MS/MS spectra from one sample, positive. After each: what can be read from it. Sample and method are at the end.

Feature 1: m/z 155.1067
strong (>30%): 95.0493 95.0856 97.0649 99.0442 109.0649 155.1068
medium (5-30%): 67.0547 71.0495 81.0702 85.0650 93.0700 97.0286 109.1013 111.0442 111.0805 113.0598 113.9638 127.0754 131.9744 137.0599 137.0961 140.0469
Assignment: Ion C9H15O2+, likely [M+H]+ of C9H14O2; structure open. Retention 0.8 min.
Peaks:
  155.1068 precursor
  137.0961 C9H13O+ loss of H2O
  127.0754 C7H11O2+ loss of C2H4
  113.0598 C6H9O2+ loss of C3H6
  111.0805 C7H11O+ loss of C2H4O
  111.0442 C6H7O2+ loss of C3H8
  109.1013 C8H13+ loss of CH2O2
  109.0649 C7H9O+ loss of C2H6O
  99.0442 C5H7O2+ loss of C4H8
  97.0649 C6H9O+ loss of C3H6O
  97.0286 C5H5O2+ loss of C4H10
  95.0856 C7H11+ loss of C2H4O2
  95.0493 C6H7O+ loss of C3H8O
  93.0700 C7H9+ loss of C2H6O2
  85.0650 C5H9O+ loss of C4H6O
  81.0702 C6H9+ loss of C3H6O2
  71.0495 C4H7O+ loss of C5H8O
  67.0547 C5H7+ loss of C4H8O2

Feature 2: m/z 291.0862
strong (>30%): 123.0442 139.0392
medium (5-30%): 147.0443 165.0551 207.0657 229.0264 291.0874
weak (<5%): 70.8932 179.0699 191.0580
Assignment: Level 2: epicatechin | C15H14O6 | [M+H]+ | Oc1cc(O)c2c(c1)OC(c1ccc(O)c(O)c1)C(O)C2 The spectrum does not separate it from 3`,4,4`,5,7-Pentahydroxyflavan (Oc1cc(O)c2c(c1)OC(c1ccc(O)c(O)c1)CC2O). Class: Flavonoids. Retention 0.6 min.
Peaks:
  291.0874 precursor
  207.0657 C11H11O4+ loss of C4H4O2
  179.0699 C10H11O3+
  165.0551 C9H9O3+
  147.0443 C9H7O2+
  139.0392 C7H7O3+
  123.0442 C7H7O2+

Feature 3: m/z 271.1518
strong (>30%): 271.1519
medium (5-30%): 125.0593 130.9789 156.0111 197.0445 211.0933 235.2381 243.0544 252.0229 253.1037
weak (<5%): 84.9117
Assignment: Not annotated. Retention 1.0 min.

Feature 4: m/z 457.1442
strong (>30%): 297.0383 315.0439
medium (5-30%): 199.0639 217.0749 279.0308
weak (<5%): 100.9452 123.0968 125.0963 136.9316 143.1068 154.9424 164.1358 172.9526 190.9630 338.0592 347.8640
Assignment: Unknown. Retention 0.7 min.

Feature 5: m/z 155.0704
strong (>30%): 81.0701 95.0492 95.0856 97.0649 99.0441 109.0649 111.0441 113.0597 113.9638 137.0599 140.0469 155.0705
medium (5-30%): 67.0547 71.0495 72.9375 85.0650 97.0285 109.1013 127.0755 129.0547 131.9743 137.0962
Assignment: Ion formula C8H11O3+; adduct and structure open. Retention 0.9 min.
Peaks:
  155.0705 precursor
  140.0469 C7H8O3+•
  137.0599 C8H9O2+ loss of H2O
  129.0547 C6H9O3+ loss of C2H2
  127.0755 C7H11O2+ loss of CO
  113.0597 C6H9O2+ loss of C2H2O
  111.0441 C6H7O2+ loss of C2H4O
  109.0649 C7H9O+ loss of CH2O2
  99.0441 C5H7O2+ loss of C3H4O
  97.0649 C6H9O+ loss of C2H2O2
  97.0285 C5H5O2+ loss of C3H6O
  95.0492 C6H7O+ loss of C2H4O2
  85.0650 C5H9O+ loss of C3H2O2
  81.0701 C6H9+ loss of C2H2O3
  71.0495 C4H7O+ loss of C4H4O2
  67.0547 C5H7+ loss of C3H4O3

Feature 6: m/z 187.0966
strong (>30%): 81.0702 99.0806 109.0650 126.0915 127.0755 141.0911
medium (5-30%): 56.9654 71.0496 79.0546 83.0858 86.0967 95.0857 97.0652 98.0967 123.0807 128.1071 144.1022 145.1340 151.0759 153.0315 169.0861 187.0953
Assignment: Ion C9H15O4+, likely [M+H]+ of C9H14O4; structure open. Retention 0.7 min.
Peaks:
  187.0953 precursor
  169.0861 C9H13O3+ loss of H2O
  151.0759 C9H11O2+ loss of 2 H2O
  141.0911 C8H13O2+ loss of CH2O2
  127.0755 C7H11O2+ loss of C2H4O2
  123.0807 C8H11O+ loss of CH2O2 + H2O
  109.0650 C7H9O+ loss of C2H6O3
  99.0806 C6H11O+ loss of C3H4O3
  97.0652 C6H9O+ loss of C3H6O3
  95.0857 C7H11+ loss of C2H4O4
  83.0858 C6H11+
  81.0702 C6H9+
  79.0546 C6H7+
  71.0496 C4H7O+

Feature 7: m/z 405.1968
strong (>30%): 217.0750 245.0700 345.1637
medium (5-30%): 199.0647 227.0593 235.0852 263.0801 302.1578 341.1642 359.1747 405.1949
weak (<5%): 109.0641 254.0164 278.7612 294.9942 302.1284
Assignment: Not annotated. Retention 0.8 min.

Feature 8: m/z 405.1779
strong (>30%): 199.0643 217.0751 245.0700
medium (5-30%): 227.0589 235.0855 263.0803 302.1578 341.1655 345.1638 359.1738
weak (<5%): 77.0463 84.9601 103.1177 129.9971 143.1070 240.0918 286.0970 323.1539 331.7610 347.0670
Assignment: Unassigned. Retention 0.7 min.

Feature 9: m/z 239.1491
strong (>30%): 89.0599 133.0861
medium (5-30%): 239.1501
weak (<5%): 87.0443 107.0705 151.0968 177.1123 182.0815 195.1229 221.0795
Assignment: Ion formula C10H23O6+; adduct and structure open. Likely class: Organooxygen compounds. Possibly formed in the source. Retention 0.6 min.
Peaks:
  239.1501 precursor
  133.0861 C6H13O3+
  89.0599 C4H9O2+

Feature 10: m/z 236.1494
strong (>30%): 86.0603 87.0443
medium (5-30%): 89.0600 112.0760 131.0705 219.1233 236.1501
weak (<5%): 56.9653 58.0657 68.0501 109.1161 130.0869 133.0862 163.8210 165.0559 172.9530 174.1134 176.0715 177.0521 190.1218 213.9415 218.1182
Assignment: Ion formula C10H22NO5+; adduct and structure open. Retention 0.7 min.
Peaks:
  236.1501 precursor
  219.1233 C10H19O5+ loss of NH3
  131.0705 C6H11O3+
  112.0760 C6H10NO+
  89.0600 C4H9O2+
  87.0443 C4H7O2+
  86.0603 C4H8NO+
  58.0657 C3H8N+

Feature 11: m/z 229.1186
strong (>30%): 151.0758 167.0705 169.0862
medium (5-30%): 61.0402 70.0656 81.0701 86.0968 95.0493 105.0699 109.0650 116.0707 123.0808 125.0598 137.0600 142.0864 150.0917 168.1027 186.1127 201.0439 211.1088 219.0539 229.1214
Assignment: Ion formula C10H17N2O4+; adduct and structure open. Retention 0.6 min.
Peaks:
  211.1088 C10H15N2O3+ loss of H2O
  186.1127 C9H16NO3+ loss of HNCO
  169.0862 C9H13O3+ loss of CH4N2O
  168.1027 C9H14NO2+ loss of CH3NO2
  167.0705 C9H11O3+ loss of CH6N2O
  151.0758 C9H11O2+ loss of CH6N2O2
  150.0917 C9H12NO+ loss of CH5NO3
  142.0864 C7H12NO2+ loss of C3H5NO2
  137.0600 C8H9O2+ loss of C2H8N2O2
  125.0598 C7H9O2+
  123.0808 C8H11O+
  116.0707 C5H10NO2+
  109.0650 C7H9O+
  105.0699 C8H9+
  95.0493 C6H7O+
  86.0968 C5H12N+
  81.0701 C6H9+
  70.0656 C4H8N+

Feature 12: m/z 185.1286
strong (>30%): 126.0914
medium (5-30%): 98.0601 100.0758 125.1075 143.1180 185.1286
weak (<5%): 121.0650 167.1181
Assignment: Ion formula C9H17N2O2+; adduct and structure open. Likely class: Pyrrolidines. Retention 0.6 min.
Peaks:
  185.1286 precursor
  143.1180 C7H15N2O+ loss of C2H2O
  126.0914 C7H12NO+ loss of C2H5NO
  125.1075 C7H13N2+ loss of C2H4O2
  100.0758 C5H10NO+ loss of C4H7NO
  98.0601 C5H8NO+ loss of C4H9NO

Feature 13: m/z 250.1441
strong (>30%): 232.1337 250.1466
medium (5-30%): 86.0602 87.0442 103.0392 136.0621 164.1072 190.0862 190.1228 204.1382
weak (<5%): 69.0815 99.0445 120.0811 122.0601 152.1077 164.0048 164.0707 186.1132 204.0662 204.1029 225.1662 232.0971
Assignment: Unassigned. Retention 0.5 min.

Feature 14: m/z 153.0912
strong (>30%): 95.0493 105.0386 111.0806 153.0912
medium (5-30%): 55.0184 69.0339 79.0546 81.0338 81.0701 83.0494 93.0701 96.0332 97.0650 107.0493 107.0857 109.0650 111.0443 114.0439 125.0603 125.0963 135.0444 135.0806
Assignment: Ion formula C9H13O2+; adduct and structure open. Retention 0.6 min.
Peaks:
  153.0912 precursor
  135.0806 C9H11O+ loss of H2O
  125.0963 C8H13O+ loss of CO
  125.0603 C7H9O2+ loss of C2H4
  111.0806 C7H11O+ loss of C2H2O
  111.0443 C6H7O2+ loss of C3H6
  109.0650 C7H9O+ loss of C2H4O
  107.0857 C8H11+ loss of CH2O2
  107.0493 C7H7O+ loss of C2H6O
  97.0650 C6H9O+ loss of C3H4O
  95.0493 C6H7O+ loss of C3H6O
  93.0701 C7H9+ loss of C2H4O2
  83.0494 C5H7O+ loss of C4H6O
  81.0701 C6H9+ loss of C3H4O2
  81.0338 C5H5O+ loss of C4H8O
  79.0546 C6H7+ loss of C3H6O2
  69.0339 C4H5O+ loss of C5H8O
  55.0184 C3H3O+ loss of C6H10O

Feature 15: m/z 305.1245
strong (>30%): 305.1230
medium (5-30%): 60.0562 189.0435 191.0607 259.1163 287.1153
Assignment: Unassigned. Retention 0.7 min.

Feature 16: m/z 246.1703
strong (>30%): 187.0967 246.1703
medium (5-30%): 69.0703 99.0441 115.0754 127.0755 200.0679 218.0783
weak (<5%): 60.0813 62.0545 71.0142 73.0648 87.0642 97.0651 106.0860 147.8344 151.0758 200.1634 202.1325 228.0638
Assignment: Best ion formula, uncertain: C12H24NO4+. Likely class: Organonitrogen compounds. Retention 0.9 min.
Peaks:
  246.1703 precursor
  187.0967 C9H15O4+ loss of C3H9N
  127.0755 C7H11O2+
  115.0754 C6H11O2+
  99.0441 C5H7O2+
  69.0703 C5H9+
  60.0813 C3H10N+

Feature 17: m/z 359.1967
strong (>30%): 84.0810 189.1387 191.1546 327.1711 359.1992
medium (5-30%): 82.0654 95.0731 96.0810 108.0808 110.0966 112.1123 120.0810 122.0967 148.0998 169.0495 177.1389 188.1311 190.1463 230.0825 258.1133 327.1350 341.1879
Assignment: Ion C20H27N2O4+, likely [M+H]+ of C20H26N2O4; structure open. Retention 0.9 min.
Peaks:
  359.1992 precursor
  327.1711 C19H23N2O3+ loss of CH4O
  258.1133 C15H16NO3+
  191.1546 C12H19N2+
  190.1463 C12H18N2+•
  189.1387 C12H17N2+
  188.1311 C12H16N2+•
  177.1389 C11H17N2+
  169.0495 C8H9O4+
  122.0967 C8H12N+
  120.0810 C8H10N+
  112.1123 C7H14N+
  110.0966 C7H12N+
  108.0808 C7H10N+
  96.0810 C6H10N+
  84.0810 C5H10N+
  82.0654 C5H8N+

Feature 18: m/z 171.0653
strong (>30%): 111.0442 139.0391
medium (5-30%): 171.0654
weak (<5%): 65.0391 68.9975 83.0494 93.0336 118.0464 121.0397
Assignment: Ion C8H11O4+, likely [M+H]+ of C8H10O4; structure open. Retention 0.8 min.
Peaks:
  171.0654 precursor
  139.0391 C7H7O3+ loss of CH4O
  111.0442 C6H7O2+ loss of C2H4O2
  83.0494 C5H7O+ loss of C3H4O3
  65.0391 C5H5+

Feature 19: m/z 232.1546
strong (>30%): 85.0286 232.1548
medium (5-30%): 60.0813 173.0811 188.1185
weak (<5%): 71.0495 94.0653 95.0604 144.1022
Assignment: Ion formula C11H22NO4+; adduct and structure open. Likely class: Fatty Acyls. Retention 0.7 min.
Peaks:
  232.1548 precursor
  173.0811 C8H13O4+ loss of C3H9N
  85.0286 C4H5O2+
  60.0813 C3H10N+

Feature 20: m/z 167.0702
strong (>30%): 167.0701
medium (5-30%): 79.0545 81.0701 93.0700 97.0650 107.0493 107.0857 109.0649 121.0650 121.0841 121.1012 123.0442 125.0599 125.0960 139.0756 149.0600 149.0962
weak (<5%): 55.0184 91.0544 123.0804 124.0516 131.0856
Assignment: Ion formula C9H11O3+; adduct and structure open. Retention 0.6 min.
Peaks:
  167.0701 precursor
  149.0600 C9H9O2+ loss of H2O
  139.0756 C8H11O2+ loss of CO
  125.0599 C7H9O2+ loss of C2H2O
  124.0516 C7H8O2+•
  123.0804 C8H11O+ loss of CO2
  123.0442 C7H7O2+ loss of C2H4O
  121.0650 C8H9O+ loss of CH2O2
  109.0649 C7H9O+ loss of C2H2O2
  107.0493 C7H7O+ loss of C2H4O2
  97.0650 C6H9O+ loss of C3H2O2
  93.0700 C7H9+ loss of C2H2O3
  91.0544 C7H7+ loss of C2H4O3
  81.0701 C6H9+ loss of C3H2O3
  79.0545 C6H7+ loss of C3H4O3
  55.0184 C3H3O+

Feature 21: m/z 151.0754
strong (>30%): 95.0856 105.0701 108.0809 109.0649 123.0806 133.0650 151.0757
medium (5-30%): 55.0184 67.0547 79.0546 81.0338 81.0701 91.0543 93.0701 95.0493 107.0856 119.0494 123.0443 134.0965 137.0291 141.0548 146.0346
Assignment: Ion formula C9H11O2+; adduct and structure open. Retention 0.6 min.
Peaks:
  151.0757 precursor
  133.0650 C9H9O+ loss of H2O
  123.0806 C8H11O+ loss of CO
  123.0443 C7H7O2+ loss of C2H4
  119.0494 C8H7O+ loss of CH4O
  109.0649 C7H9O+ loss of C2H2O
  107.0856 C8H11+ loss of CO2
  105.0701 C8H9+ loss of CH2O2
  95.0856 C7H11+ loss of C2O2
  95.0493 C6H7O+ loss of C3H4O
  93.0701 C7H9+ loss of C2H2O2
  91.0543 C7H7+ loss of C2H4O2
  81.0701 C6H9+ loss of C3H2O2
  81.0338 C5H5O+ loss of C4H6O
  79.0546 C6H7+ loss of C3H4O2
  67.0547 C5H7+ loss of C4H4O2
  55.0184 C3H3O+ loss of C6H8O

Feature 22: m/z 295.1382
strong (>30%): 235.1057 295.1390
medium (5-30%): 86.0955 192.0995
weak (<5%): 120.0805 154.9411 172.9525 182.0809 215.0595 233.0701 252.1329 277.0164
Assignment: No confident match or formula. Retention 1.0 min.

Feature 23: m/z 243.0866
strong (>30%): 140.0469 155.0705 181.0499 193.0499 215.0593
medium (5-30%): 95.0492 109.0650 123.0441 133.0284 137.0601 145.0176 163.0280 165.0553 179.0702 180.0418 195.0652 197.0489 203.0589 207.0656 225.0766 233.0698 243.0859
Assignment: Ion C11H15O6+, likely [M+H]+ of C11H14O6; structure open. Likely class: Organooxygen compounds. Retention 0.9 min.
Structure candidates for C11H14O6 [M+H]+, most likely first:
  2,3-dihydroxy-1-(4-hydroxy-3,5-dimethoxyphenyl)propan-1-one, COc1cc(C(=O)C(O)CO)cc(OC)c1O, p=48%
  methyl 2-hydroxy-2-(4-hydroxy-3,5-dimethoxyphenyl)acetate, COC(=O)C(O)c1cc(OC)c(O)c(OC)c1, p=4%
  other, p=48%
Peaks:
  243.0859 precursor
  225.0766 C11H13O5+ loss of H2O
  207.0656 C11H11O4+ loss of 2 H2O
  195.0652 C10H11O4+ loss of CH4O2
  193.0499 C10H9O4+ loss of CH6O2
  181.0499 C9H9O4+ loss of C2H6O2
  180.0418 C9H8O4+•
  179.0702 C10H11O3+ loss of CH2O2 + H2O
  165.0553 C9H9O3+ loss of C2H6O3
  155.0705 C8H11O3+ loss of C3H4O3
  140.0469 C7H8O3+•
  137.0601 C8H9O2+
  133.0284 C8H5O2+
  123.0441 C7H7O2+
  109.0650 C7H9O+
  95.0492 C6H7O+

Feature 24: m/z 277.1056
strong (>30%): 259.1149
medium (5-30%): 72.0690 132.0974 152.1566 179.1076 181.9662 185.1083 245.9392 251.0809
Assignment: Not annotated. Retention 0.7 min.

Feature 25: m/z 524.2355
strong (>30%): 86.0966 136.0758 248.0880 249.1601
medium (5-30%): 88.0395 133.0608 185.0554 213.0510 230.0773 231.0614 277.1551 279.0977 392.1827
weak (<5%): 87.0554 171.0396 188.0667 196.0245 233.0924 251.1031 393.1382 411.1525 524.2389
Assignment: Ion C23H34N5O9+, likely [M+H]+ of C23H33N5O9; structure open. Likely class: Polypeptides. Retention 0.5 min.
Peaks:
  524.2389 precursor
  392.1827 C19H26N3O6+
  279.0977 C13H15N2O5+
  277.1551 C15H21N2O3+
  251.1031 C12H15N2O4+
  249.1601 C14H21N2O2+
  248.0880 C8H14N3O6+
  231.0614 C8H11N2O6+
  230.0773 C8H12N3O5+
  213.0510 C8H9N2O5+
  185.0554 C7H9N2O4+
  136.0758 C8H10NO+
  133.0608 C4H9N2O3+
  88.0395 C3H6NO2+
  86.0966 C5H12N+

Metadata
Organism or sample type: Homo sapiens
Acquired on: Q Exactive
Study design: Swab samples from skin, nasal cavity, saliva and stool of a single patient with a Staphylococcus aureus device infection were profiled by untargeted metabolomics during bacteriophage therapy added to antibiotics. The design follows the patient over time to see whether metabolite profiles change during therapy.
Sample metadata: time: day 22; extract: methanol-water (4:1); method: C18 reverse phase, positive ESI, Q Exactive; clinical group: Staphylococcus aureus device infection; treatment: bacteriophage therapy with antibiotics; material: saliva swab
Study: Bacteriophage
Tags: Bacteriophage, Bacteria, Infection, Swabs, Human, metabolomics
